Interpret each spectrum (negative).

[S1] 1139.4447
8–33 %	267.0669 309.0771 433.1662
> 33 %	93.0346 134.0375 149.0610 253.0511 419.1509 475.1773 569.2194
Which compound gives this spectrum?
No confident match or formula. CE 27.5.

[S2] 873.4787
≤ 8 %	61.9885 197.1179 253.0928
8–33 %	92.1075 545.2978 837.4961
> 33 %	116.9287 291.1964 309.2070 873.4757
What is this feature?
Unassigned. CE 27.5.

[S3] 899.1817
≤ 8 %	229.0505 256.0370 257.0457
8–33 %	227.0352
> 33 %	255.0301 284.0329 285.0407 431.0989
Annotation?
Unknown. CE 27.5.

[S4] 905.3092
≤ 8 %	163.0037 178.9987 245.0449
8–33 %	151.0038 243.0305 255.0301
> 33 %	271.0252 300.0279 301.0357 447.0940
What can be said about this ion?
No confident match or formula. CE 27.5.

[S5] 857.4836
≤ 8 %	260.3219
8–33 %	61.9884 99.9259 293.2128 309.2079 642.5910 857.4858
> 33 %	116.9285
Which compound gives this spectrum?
Unassigned. CE 27.5.

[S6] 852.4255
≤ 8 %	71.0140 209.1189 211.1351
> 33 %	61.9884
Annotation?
Unassigned. CE 27.5.

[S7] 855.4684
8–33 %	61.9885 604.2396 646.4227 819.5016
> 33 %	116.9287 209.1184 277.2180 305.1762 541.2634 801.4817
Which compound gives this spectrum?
Not annotated. CE 27.5.

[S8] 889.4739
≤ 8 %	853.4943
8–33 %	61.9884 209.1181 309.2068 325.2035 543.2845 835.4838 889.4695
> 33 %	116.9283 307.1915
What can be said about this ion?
Unknown. CE 27.5.

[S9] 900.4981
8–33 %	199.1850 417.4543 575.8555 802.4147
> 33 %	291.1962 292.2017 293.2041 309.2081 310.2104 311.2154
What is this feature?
No annotation. CE 27.5.

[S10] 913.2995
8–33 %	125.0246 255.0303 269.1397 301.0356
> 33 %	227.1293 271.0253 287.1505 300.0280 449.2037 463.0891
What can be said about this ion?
No annotation. CE 27.5.

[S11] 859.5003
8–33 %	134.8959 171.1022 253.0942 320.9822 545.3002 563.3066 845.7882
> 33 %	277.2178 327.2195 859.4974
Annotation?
No confident match or formula. CE 27.5.

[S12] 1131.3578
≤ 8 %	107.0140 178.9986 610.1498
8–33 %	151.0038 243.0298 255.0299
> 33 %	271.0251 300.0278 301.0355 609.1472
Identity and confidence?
Unassigned. CE 27.5.

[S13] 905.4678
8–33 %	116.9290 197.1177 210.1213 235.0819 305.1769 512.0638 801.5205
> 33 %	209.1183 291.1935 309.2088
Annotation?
Unassigned. CE 27.5.

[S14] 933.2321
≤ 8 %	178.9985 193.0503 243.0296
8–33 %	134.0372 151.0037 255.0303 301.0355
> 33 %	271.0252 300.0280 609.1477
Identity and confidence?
Ion C42H45O24-, likely [M-H]- of C42H46O24; structure open. Estimated probability 0.98. CE 27.5.
Fragment ions: 193.0503 = C10H9O4-; 243.0296 = C13H7O5-; 300.0280 = C15H8O7-•; 301.0355 = C15H9O7-; 609.1477 = C27H29O16-

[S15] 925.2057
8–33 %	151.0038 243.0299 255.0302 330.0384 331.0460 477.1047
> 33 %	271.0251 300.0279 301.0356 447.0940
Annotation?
Unknown. CE 27.5.

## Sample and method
Source given for the study: Cercis glabra
Mass spectrometer: Q Exactive
Title: Reference metabolome of Cercis glabra, several tissues, redundant spectra removed
